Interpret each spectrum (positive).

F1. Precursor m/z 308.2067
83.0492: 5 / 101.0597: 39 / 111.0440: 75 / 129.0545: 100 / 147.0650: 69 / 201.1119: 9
Ion C14H30NO6+, likely [M+NH4]+ of C14H26O6; structure open. Likely class: Fatty Acyls. (p = 0.99). Eluted at 336 s.
Possible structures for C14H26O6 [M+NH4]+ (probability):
  0.08 AA-BD2 linear, O=C(CCCCC(=O)OCCCCO)OCCCCO
  0.05 bis(1-hydroxybutyl) hexanedioate, CCCC(O)OC(=O)CCCCC(=O)OC(O)CCC
  0.87 none of these
Fragment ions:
  m/z 83.0492 C5H7O+
  m/z 101.0597 C5H9O2+
  m/z 111.0440 C6H7O2+

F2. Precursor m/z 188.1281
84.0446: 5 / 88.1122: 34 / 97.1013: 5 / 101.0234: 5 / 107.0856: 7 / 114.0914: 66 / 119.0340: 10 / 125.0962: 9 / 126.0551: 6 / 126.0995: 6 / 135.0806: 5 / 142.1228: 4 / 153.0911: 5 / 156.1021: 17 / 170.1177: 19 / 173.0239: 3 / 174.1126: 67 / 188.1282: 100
Ion C9H18NO3+, likely [M+H]+ of C9H17NO3; structure open. (p = 0.89). Eluted at 338 s.
Fragment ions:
  m/z 84.0446 C4H6NO+
  m/z 88.1122 C5H14N+
  m/z 97.1013 C7H13+
  m/z 101.0234 C4H5O3+
  m/z 107.0856 C8H11+
  m/z 114.0914 C6H12NO+
  m/z 125.0962 C8H13O+
  m/z 126.0551 C6H8NO2+
  m/z 135.0806 C9H11O+
  m/z 142.1228 C8H16NO+
  m/z 153.0911 C9H13O2+
  m/z 156.1021 C8H14NO2+
  m/z 170.1177 C9H16NO2+
  m/z 174.1126 C8H16NO3+
  m/z 188.1282 precursor

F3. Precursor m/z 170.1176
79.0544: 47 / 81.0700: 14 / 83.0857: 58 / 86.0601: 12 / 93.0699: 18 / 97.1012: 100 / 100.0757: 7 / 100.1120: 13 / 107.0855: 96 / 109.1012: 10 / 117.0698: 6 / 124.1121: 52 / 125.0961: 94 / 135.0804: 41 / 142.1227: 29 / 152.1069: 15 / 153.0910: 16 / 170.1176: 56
Ion formula C9H16NO2+; adduct and structure open. May be an in-source fragment. (p = 1.00). Eluted at 339 s.
Fragment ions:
  m/z 79.0544 C6H7+
  m/z 81.0700 C6H9+
  m/z 83.0857 C6H11+
  m/z 86.0601 C4H8NO+
  m/z 93.0699 C7H9+
  m/z 97.1012 C7H13+
  m/z 100.0757 C5H10NO+
  m/z 100.1120 C6H14N+
  m/z 107.0855 C8H11+
  m/z 109.1012 C8H13+
  m/z 117.0698 C9H9+
  m/z 124.1121 C8H14N+
  m/z 125.0961 C8H13O+
  m/z 135.0804 C9H11O+
  m/z 142.1227 C8H16NO+
  m/z 152.1069 C9H14NO+
  m/z 153.0910 C9H13O2+
  m/z 170.1176 precursor

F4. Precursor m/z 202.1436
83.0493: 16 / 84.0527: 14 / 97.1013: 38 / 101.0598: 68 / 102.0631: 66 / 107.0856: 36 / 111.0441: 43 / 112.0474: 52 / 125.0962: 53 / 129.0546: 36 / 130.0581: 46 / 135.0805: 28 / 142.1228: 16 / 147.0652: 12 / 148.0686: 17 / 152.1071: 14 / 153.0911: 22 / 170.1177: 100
Ion formula C10H20NO3+; adduct and structure open. (p = 0.99). Eluted at 342 s.
Fragment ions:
  m/z 83.0493 C5H7O+
  m/z 97.1013 C7H13+
  m/z 101.0598 C5H9O2+
  m/z 107.0856 C8H11+
  m/z 111.0441 C6H7O2+
  m/z 125.0962 C8H13O+
  m/z 135.0805 C9H11O+
  m/z 142.1228 C8H16NO+
  m/z 152.1071 C9H14NO+
  m/z 153.0911 C9H13O2+
  m/z 170.1177 C9H16NO2+

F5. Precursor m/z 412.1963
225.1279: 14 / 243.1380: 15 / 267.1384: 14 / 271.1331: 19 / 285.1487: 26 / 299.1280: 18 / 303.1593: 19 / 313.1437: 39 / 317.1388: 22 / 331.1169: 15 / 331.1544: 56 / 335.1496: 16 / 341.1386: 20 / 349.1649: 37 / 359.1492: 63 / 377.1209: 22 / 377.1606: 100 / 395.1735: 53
Ion C20H30NO8+, likely [M+NH4]+ of C20H26O8; structure open. (p = 0.98). Eluted at 345 s.
Fragment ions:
  m/z 225.1279 C16H17O+
  m/z 243.1380 C16H19O2+
  m/z 267.1384 C18H19O2+
  m/z 271.1331 C17H19O3+
  m/z 285.1487 C18H21O3+
  m/z 299.1280 C18H19O4+
  m/z 303.1593 C18H23O4+
  m/z 313.1437 C19H21O4+
  m/z 317.1388 C18H21O5+
  m/z 331.1169 C18H19O6+
  m/z 331.1544 C19H23O5+
  m/z 335.1496 C18H23O6+
  m/z 341.1386 C20H21O5+
  m/z 349.1649 C19H25O6+
  m/z 359.1492 C20H23O6+
  m/z 377.1606 C20H25O7+

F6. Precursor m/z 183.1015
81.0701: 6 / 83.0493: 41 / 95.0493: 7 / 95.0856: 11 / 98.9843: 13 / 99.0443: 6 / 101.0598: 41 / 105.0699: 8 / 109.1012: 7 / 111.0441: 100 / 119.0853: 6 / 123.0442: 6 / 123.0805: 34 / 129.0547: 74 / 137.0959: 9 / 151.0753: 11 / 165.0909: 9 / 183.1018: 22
Ion formula C10H15O3+; adduct and structure open. May be an in-source fragment. (p = 1.00). Eluted at 345 s.
Fragment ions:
  m/z 81.0701 C6H9+
  m/z 83.0493 C5H7O+
  m/z 95.0493 C6H7O+
  m/z 95.0856 C7H11+
  m/z 99.0443 C5H7O2+
  m/z 101.0598 C5H9O2+
  m/z 105.0699 C8H9+
  m/z 109.1012 C8H13+
  m/z 111.0441 C6H7O2+
  m/z 119.0853 C9H11+
  m/z 123.0442 C7H7O2+
  m/z 123.0805 C8H11O+
  m/z 137.0959 C9H13O+
  m/z 151.0753 C9H11O2+
  m/z 165.0909 C10H13O2+
  m/z 183.1018 precursor

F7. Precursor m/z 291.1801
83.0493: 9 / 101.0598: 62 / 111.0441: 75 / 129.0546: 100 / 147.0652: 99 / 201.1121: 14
Ion C14H27O6+, likely [M+H]+ of C14H26O6; structure open. Likely class: Fatty Acyls. (p = 0.99). Eluted at 346 s.
Fragment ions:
  m/z 83.0493 C5H7O+
  m/z 101.0598 C5H9O2+
  m/z 111.0441 C6H7O2+
  m/z 201.1121 C10H17O4+

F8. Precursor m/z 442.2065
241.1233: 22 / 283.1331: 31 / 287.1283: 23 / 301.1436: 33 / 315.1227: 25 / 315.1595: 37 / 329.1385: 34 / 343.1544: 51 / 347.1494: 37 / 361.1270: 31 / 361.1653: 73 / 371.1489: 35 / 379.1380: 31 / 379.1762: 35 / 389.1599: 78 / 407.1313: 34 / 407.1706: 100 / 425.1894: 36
Ion C21H32NO9+, likely [M+NH4]+ of C21H28O9; structure open. (p = 0.99). Eluted at 346 s.
Fragment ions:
  m/z 241.1233 C16H17O2+
  m/z 283.1331 C18H19O3+
  m/z 301.1436 C18H21O4+
  m/z 315.1227 C18H19O5+
  m/z 315.1595 C19H23O4+
  m/z 329.1385 C19H21O5+
  m/z 343.1544 C20H23O5+
  m/z 347.1494 C19H23O6+
  m/z 361.1653 C20H25O6+
  m/z 371.1489 C21H23O6+
  m/z 379.1380 C19H23O8+
  m/z 379.1762 C20H27O7+
  m/z 389.1599 C21H25O7+
  m/z 407.1706 C21H27O8+

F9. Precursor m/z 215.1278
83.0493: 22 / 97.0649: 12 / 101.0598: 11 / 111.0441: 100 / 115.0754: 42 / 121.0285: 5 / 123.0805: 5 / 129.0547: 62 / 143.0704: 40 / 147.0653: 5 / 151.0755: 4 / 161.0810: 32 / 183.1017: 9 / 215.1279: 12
Ion formula C11H19O4+; adduct and structure open. (p = 0.99). Eluted at 348 s.
Fragment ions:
  m/z 83.0493 C5H7O+
  m/z 97.0649 C6H9O+
  m/z 101.0598 C5H9O2+
  m/z 111.0441 C6H7O2+
  m/z 115.0754 C6H11O2+
  m/z 123.0805 C8H11O+
  m/z 143.0704 C7H11O3+
  m/z 151.0755 C9H11O2+
  m/z 161.0810 C7H13O4+
  m/z 183.1017 C10H15O3+
  m/z 215.1279 precursor

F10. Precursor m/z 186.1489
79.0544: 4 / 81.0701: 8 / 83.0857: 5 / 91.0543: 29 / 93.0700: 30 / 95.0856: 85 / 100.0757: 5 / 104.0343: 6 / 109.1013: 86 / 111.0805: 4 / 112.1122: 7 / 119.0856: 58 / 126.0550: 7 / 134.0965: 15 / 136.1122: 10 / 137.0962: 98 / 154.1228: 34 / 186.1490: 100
Ion formula C10H20NO2+; adduct and structure open. (p = 1.00). Eluted at 355 s.
Fragment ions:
  m/z 79.0544 C6H7+
  m/z 81.0701 C6H9+
  m/z 83.0857 C6H11+
  m/z 91.0543 C7H7+
  m/z 93.0700 C7H9+
  m/z 95.0856 C7H11+
  m/z 100.0757 C5H10NO+
  m/z 109.1013 C8H13+
  m/z 111.0805 C7H11O+
  m/z 112.1122 C7H14N+
  m/z 119.0856 C9H11+
  m/z 134.0965 C9H12N+
  m/z 136.1122 C9H14N+
  m/z 137.0962 C9H13O+
  m/z 154.1228 C9H16NO+
  m/z 186.1490 precursor

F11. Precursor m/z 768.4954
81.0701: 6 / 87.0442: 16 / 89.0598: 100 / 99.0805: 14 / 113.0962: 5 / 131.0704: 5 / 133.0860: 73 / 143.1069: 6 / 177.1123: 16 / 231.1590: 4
Ion C34H74NO17+, likely [M+NH4]+ of C34H70O17; structure open. Likely class: Organooxygen compounds. (p = 0.92). Eluted at 358 s.
Possible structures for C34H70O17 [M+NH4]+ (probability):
  0.07 CCC(CO)(COCCOCCOCCOCCOCCOCCOCCO)COCCOCCOCCOCCOCCOCCOCCO (in silico)
  0.04 CCC(COCCOCCOCCOCCO)(COCCOCCOCCOCCOCCO)COCCOCCOCCOCCOCCO (in silico)
  0.89 none of these
Fragment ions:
  m/z 81.0701 C6H9+
  m/z 87.0442 C4H7O2+
  m/z 89.0598 C4H9O2+
  m/z 99.0805 C6H11O+
  m/z 113.0962 C7H13O+
  m/z 131.0704 C6H11O3+
  m/z 133.0860 C6H13O3+
  m/z 143.1069 C8H15O2+
  m/z 177.1123 C8H17O4+

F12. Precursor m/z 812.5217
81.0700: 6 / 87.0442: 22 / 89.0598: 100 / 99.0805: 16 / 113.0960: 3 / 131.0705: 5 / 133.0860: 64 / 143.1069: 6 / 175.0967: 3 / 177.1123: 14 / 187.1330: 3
Ion C36H78NO18+, likely [M+NH4]+ of C36H74O18; structure open. Likely class: Organooxygen compounds. (p = 0.91). Eluted at 359 s.
Possible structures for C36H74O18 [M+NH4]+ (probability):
  0.30 CCC(COCCOCCOCCOCCOCCO)(COCCOCCOCCOCCOCCO)COCCOCCOCCOCCOCCO
  0.05 CCC(COCCOCCOCCOCCO)(COCCOCCOCCOCCO)COCCOCCOCCOCCOCCOCCOCCO (in silico)
  0.04 CCC(CO)(COCCOCCOCCOCCOCCOCCOCCO)COCCOCCOCCOCCOCCOCCOCCOCCO (in silico)
  0.61 none of these
Fragment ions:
  m/z 81.0700 C6H9+
  m/z 87.0442 C4H7O2+
  m/z 89.0598 C4H9O2+
  m/z 99.0805 C6H11O+
  m/z 131.0705 C6H11O3+
  m/z 133.0860 C6H13O3+
  m/z 143.1069 C8H15O2+
  m/z 177.1123 C8H17O4+

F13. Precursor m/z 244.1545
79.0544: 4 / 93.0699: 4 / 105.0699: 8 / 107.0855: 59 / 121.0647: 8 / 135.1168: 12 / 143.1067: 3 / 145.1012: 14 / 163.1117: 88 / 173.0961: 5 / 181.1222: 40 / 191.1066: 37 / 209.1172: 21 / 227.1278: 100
Ion formula C12H22NO4+; adduct and structure open. (p = 1.00). Eluted at 361 s.
Fragment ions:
  m/z 93.0699 C7H9+
  m/z 105.0699 C8H9+
  m/z 107.0855 C8H11+
  m/z 121.0647 C8H9O+
  m/z 135.1168 C10H15+
  m/z 145.1012 C11H13+
  m/z 163.1117 C11H15O+
  m/z 173.0961 C12H13O+
  m/z 181.1222 C11H17O2+
  m/z 191.1066 C12H15O2+
  m/z 209.1172 C12H17O3+
  m/z 227.1278 C12H19O4+

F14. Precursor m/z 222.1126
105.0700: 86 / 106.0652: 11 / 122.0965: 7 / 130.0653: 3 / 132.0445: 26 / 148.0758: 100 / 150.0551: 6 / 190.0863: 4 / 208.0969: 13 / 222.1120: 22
Ion C12H16NO3+, likely [M+H]+ of C12H15NO3; structure open. Likely class: Fatty Acyls. (p = 0.99). Eluted at 361 s.
Possible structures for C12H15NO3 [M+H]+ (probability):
  0.18 methyl 3-oxo-3-(2-phenylethylamino)propanoate, COC(=O)CC(=O)NCCc1ccccc1
  0.04 O=C(O)CCC(=O)NCCc1ccccc1
  0.78 none of these
Fragment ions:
  m/z 105.0700 C8H9+
  m/z 106.0652 C7H8N+
  m/z 122.0965 C8H12N+
  m/z 132.0445 C8H6NO+
  m/z 148.0758 C9H10NO+
  m/z 150.0551 C8H8NO2+
  m/z 208.0969 C11H14NO3+
  m/z 222.1120 precursor

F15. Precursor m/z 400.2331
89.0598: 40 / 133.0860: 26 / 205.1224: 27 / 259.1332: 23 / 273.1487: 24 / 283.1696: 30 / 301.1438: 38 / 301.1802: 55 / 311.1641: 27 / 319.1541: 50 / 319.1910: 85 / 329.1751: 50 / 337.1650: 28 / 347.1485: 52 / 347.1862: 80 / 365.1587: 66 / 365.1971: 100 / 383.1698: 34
Ion C20H34NO7+, likely [M+NH4]+ of C20H30O7; structure open. (p = 0.92). Eluted at 362 s.
Fragment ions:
  m/z 89.0598 C4H9O2+
  m/z 133.0860 C6H13O3+
  m/z 205.1224 C13H17O2+
  m/z 273.1487 C17H21O3+
  m/z 283.1696 C19H23O2+
  m/z 301.1438 C18H21O4+
  m/z 301.1802 C19H25O3+
  m/z 311.1641 C20H23O3+
  m/z 319.1541 C18H23O5+
  m/z 319.1910 C19H27O4+
  m/z 329.1751 C20H25O4+
  m/z 337.1650 C18H25O6+
  m/z 347.1862 C20H27O5+
  m/z 365.1971 C20H29O6+

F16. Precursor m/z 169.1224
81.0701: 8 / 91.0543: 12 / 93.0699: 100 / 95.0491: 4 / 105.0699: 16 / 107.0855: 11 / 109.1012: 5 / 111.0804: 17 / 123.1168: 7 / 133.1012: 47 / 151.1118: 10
Ion C10H17O2+, likely [M+H]+ of C10H16O2; structure open. (p = 0.85). Eluted at 366 s.
Fragment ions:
  m/z 81.0701 C6H9+
  m/z 91.0543 C7H7+
  m/z 93.0699 C7H9+
  m/z 95.0491 C6H7O+
  m/z 105.0699 C8H9+
  m/z 107.0855 C8H11+
  m/z 109.1012 C8H13+
  m/z 111.0804 C7H11O+
  m/z 123.1168 C9H15+
  m/z 133.1012 C10H13+
  m/z 151.1118 C10H15O+

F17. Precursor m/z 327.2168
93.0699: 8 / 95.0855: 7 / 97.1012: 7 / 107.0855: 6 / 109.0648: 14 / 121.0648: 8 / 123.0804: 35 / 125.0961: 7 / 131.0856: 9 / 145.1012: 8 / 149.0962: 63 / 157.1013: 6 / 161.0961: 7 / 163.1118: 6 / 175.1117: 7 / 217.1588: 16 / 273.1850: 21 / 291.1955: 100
Ion C18H31O5+, likely [M+H]+ of C18H30O5; structure open. (p = 0.87). Eluted at 366 s.
Fragment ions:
  m/z 93.0699 C7H9+
  m/z 95.0855 C7H11+
  m/z 97.1012 C7H13+
  m/z 107.0855 C8H11+
  m/z 109.0648 C7H9O+
  m/z 121.0648 C8H9O+
  m/z 123.0804 C8H11O+
  m/z 125.0961 C8H13O+
  m/z 131.0856 C10H11+
  m/z 145.1012 C11H13+
  m/z 149.0962 C10H13O+
  m/z 157.1013 C12H13+
  m/z 161.0961 C11H13O+
  m/z 163.1118 C11H15O+
  m/z 175.1117 C12H15O+
  m/z 217.1588 C15H21O+
  m/z 273.1850 C18H25O2+
  m/z 291.1955 C18H27O3+

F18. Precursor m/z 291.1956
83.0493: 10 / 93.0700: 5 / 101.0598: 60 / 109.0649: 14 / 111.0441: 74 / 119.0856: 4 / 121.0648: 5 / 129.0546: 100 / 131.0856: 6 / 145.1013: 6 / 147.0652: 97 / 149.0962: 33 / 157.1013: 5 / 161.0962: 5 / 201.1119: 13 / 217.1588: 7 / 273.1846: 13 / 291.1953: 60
Ion formula C18H27O3+; adduct and structure open. (p = 0.99). Eluted at 367 s.
Fragment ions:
  m/z 83.0493 C5H7O+
  m/z 93.0700 C7H9+
  m/z 101.0598 C5H9O2+
  m/z 109.0649 C7H9O+
  m/z 111.0441 C6H7O2+
  m/z 119.0856 C9H11+
  m/z 121.0648 C8H9O+
  m/z 131.0856 C10H11+
  m/z 145.1013 C11H13+
  m/z 149.0962 C10H13O+
  m/z 157.1013 C12H13+
  m/z 161.0962 C11H13O+
  m/z 217.1588 C15H21O+
  m/z 273.1846 C18H25O2+
  m/z 291.1953 precursor

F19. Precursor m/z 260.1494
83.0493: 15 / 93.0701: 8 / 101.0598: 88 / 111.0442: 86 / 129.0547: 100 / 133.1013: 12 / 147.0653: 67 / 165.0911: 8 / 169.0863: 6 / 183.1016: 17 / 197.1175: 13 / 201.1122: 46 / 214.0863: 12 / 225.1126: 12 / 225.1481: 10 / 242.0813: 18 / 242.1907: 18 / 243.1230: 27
Ion formula C12H22NO5+; adduct and structure open. (p = 0.97). Eluted at 370 s.
Fragment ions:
  m/z 83.0493 C5H7O+
  m/z 93.0701 C7H9+
  m/z 101.0598 C5H9O2+
  m/z 111.0442 C6H7O2+
  m/z 133.1013 C10H13+
  m/z 165.0911 C10H13O2+
  m/z 169.0863 C9H13O3+
  m/z 183.1016 C10H15O3+
  m/z 197.1175 C11H17O3+
  m/z 201.1122 C10H17O4+
  m/z 225.1126 C12H17O4+
  m/z 243.1230 C12H19O5+

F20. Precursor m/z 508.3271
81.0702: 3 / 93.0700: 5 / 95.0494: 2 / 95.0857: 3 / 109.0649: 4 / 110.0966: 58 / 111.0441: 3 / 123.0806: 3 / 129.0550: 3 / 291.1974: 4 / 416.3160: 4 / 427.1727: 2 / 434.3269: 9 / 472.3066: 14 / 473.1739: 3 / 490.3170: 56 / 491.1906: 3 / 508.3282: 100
Ion formula C28H46NO7+; adduct and structure open. (p = 1.00). Eluted at 372 s.
Fragment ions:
  m/z 81.0702 C6H9+
  m/z 93.0700 C7H9+
  m/z 95.0494 C6H7O+
  m/z 95.0857 C7H11+
  m/z 109.0649 C7H9O+
  m/z 110.0966 C7H12N+
  m/z 111.0441 C6H7O2+
  m/z 123.0806 C8H11O+
  m/z 416.3160 C26H42NO3+
  m/z 434.3269 C26H44NO4+
  m/z 472.3066 C28H42NO5+
  m/z 490.3170 C28H44NO6+
  m/z 508.3282 precursor

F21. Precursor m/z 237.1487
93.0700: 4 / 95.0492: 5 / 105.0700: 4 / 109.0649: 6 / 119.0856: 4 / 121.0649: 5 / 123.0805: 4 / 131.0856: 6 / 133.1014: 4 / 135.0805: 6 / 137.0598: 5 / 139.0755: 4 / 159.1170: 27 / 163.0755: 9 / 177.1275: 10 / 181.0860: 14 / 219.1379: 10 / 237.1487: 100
Ion formula C14H21O3+; adduct and structure open. (p = 1.00). Eluted at 372 s.
Fragment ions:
  m/z 93.0700 C7H9+
  m/z 95.0492 C6H7O+
  m/z 105.0700 C8H9+
  m/z 109.0649 C7H9O+
  m/z 119.0856 C9H11+
  m/z 121.0649 C8H9O+
  m/z 123.0805 C8H11O+
  m/z 131.0856 C10H11+
  m/z 133.1014 C10H13+
  m/z 135.0805 C9H11O+
  m/z 137.0598 C8H9O2+
  m/z 139.0755 C8H11O2+
  m/z 159.1170 C12H15+
  m/z 163.0755 C10H11O2+
  m/z 177.1275 C12H17O+
  m/z 181.0860 C10H13O3+
  m/z 219.1379 C14H19O2+
  m/z 237.1487 precursor

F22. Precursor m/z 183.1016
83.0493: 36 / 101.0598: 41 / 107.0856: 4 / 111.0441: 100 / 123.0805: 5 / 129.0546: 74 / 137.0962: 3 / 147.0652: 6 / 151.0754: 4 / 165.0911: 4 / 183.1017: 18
Ion formula C10H15O3+; adduct and structure open. May be an in-source fragment. (p = 1.00). Eluted at 374 s.
Fragment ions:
  m/z 83.0493 C5H7O+
  m/z 101.0598 C5H9O2+
  m/z 111.0441 C6H7O2+
  m/z 123.0805 C8H11O+
  m/z 165.0911 C10H13O2+
  m/z 183.1017 precursor

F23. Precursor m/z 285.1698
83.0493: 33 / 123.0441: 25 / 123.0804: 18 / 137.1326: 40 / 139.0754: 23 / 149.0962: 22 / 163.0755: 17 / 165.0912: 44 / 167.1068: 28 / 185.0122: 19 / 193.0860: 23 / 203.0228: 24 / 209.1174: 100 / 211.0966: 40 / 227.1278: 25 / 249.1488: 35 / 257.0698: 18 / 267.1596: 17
Ion C15H25O5+, likely [M+H]+ of C15H24O5; structure open. (p = 0.94). Eluted at 375 s.
Fragment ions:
  m/z 83.0493 C5H7O+
  m/z 123.0441 C7H7O2+
  m/z 123.0804 C8H11O+
  m/z 137.1326 C10H17+
  m/z 139.0754 C8H11O2+
  m/z 149.0962 C10H13O+
  m/z 165.0912 C10H13O2+
  m/z 167.1068 C10H15O2+
  m/z 209.1174 C12H17O3+
  m/z 211.0966 C11H15O4+
  m/z 227.1278 C12H19O4+
  m/z 249.1488 C15H21O3+
  m/z 267.1596 C15H23O4+

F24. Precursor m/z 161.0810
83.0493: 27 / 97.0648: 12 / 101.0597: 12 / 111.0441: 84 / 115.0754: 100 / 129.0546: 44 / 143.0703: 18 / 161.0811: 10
Ion formula C7H13O4+; adduct and structure open. May be an in-source fragment. (p = 1.00). Eluted at 378 s.
Fragment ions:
  m/z 83.0493 C5H7O+
  m/z 97.0648 C6H9O+
  m/z 101.0597 C5H9O2+
  m/z 111.0441 C6H7O2+
  m/z 115.0754 C6H11O2+
  m/z 143.0703 C7H11O3+
  m/z 161.0811 precursor

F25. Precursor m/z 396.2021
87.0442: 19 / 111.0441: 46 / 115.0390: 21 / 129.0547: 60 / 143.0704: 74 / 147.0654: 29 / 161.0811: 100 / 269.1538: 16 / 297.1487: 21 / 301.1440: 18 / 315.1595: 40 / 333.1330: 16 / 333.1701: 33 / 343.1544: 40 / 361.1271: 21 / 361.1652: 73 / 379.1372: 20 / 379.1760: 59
Ion C20H30NO7+, likely [M+NH4]+ of C20H26O7; structure open. (p = 0.99). Eluted at 380 s.
Fragment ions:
  m/z 87.0442 C4H7O2+
  m/z 111.0441 C6H7O2+
  m/z 115.0390 C5H7O3+
  m/z 143.0704 C7H11O3+
  m/z 161.0811 C7H13O4+
  m/z 269.1538 C18H21O2+
  m/z 297.1487 C19H21O3+
  m/z 301.1440 C18H21O4+
  m/z 315.1595 C19H23O4+
  m/z 333.1330 C18H21O6+
  m/z 333.1701 C19H25O5+
  m/z 343.1544 C20H23O5+
  m/z 361.1652 C20H25O6+
  m/z 379.1760 C20H27O7+

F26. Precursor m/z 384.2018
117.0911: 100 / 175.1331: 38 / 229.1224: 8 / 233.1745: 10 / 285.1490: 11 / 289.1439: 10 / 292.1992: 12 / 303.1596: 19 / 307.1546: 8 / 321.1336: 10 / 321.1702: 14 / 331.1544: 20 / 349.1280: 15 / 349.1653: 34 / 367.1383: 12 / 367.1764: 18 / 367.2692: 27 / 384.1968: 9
Ion C19H30NO7+, likely [M+NH4]+ of C19H26O7; structure open. (p = 0.99). Eluted at 381 s.
Fragment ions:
  m/z 117.0911 C6H13O2+
  m/z 175.1331 C9H19O3+
  m/z 233.1745 C12H25O4+
  m/z 285.1490 C18H21O3+
  m/z 289.1439 C17H21O4+
  m/z 303.1596 C18H23O4+
  m/z 307.1546 C17H23O5+
  m/z 321.1336 C17H21O6+
  m/z 321.1702 C18H25O5+
  m/z 331.1544 C19H23O5+
  m/z 349.1653 C19H25O6+
  m/z 367.1764 C19H27O7+

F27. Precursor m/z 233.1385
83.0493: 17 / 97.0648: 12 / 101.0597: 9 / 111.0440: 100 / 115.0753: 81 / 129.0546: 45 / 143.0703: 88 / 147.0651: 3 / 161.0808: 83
Ion C11H21O5+, likely [M+H]+ of C11H20O5; structure open. (p = 1.00). Eluted at 382 s.
Possible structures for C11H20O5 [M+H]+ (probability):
  0.15 6-O-(4-hydroxybutyl) 1-O-methyl hexanedioate, COC(=O)CCCCC(=O)OCCCCO
  0.15 7-(4-hydroxybutoxy)-7-oxoheptanoic acid, O=C(O)CCCCCC(=O)OCCCCO
  0.03 neopentyl glycol adipate, CC(C)(CO)COC(=O)CCCCC(=O)O
  0.67 none of these
Fragment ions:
  m/z 83.0493 C5H7O+
  m/z 97.0648 C6H9O+
  m/z 101.0597 C5H9O2+
  m/z 111.0440 C6H7O2+
  m/z 115.0753 C6H11O2+
  m/z 143.0703 C7H11O3+
  m/z 161.0808 C7H13O4+

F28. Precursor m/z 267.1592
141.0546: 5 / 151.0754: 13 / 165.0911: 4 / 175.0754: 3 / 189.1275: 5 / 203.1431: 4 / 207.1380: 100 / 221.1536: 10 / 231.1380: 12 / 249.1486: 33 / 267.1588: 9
Ion formula C15H23O4+; adduct and structure open. (p = 1.00). Eluted at 383 s.
Fragment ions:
  m/z 141.0546 C7H9O3+
  m/z 151.0754 C9H11O2+
  m/z 165.0911 C10H13O2+
  m/z 189.1275 C13H17O+
  m/z 207.1380 C13H19O2+
  m/z 221.1536 C14H21O2+
  m/z 231.1380 C15H19O2+
  m/z 249.1486 C15H21O3+
  m/z 267.1588 precursor

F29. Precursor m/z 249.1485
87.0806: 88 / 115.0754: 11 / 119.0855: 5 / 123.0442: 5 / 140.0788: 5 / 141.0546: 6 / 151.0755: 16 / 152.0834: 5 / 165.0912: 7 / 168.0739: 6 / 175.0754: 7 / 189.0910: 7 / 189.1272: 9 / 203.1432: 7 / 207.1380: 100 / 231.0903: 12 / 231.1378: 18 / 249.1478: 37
Ion formula C15H21O3+; adduct and structure open. (p = 1.00). Eluted at 383 s.
Fragment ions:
  m/z 87.0806 C5H11O+
  m/z 115.0754 C6H11O2+
  m/z 119.0855 C9H11+
  m/z 123.0442 C7H7O2+
  m/z 141.0546 C7H9O3+
  m/z 151.0755 C9H11O2+
  m/z 165.0912 C10H13O2+
  m/z 175.0754 C11H11O2+
  m/z 189.0910 C12H13O2+
  m/z 189.1272 C13H17O+
  m/z 203.1432 C14H19O+
  m/z 207.1380 C13H19O2+
  m/z 231.1378 C15H19O2+
  m/z 249.1478 precursor

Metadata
Source given for the study: environmental samples
Mass spectrometer: Q Exactive
Study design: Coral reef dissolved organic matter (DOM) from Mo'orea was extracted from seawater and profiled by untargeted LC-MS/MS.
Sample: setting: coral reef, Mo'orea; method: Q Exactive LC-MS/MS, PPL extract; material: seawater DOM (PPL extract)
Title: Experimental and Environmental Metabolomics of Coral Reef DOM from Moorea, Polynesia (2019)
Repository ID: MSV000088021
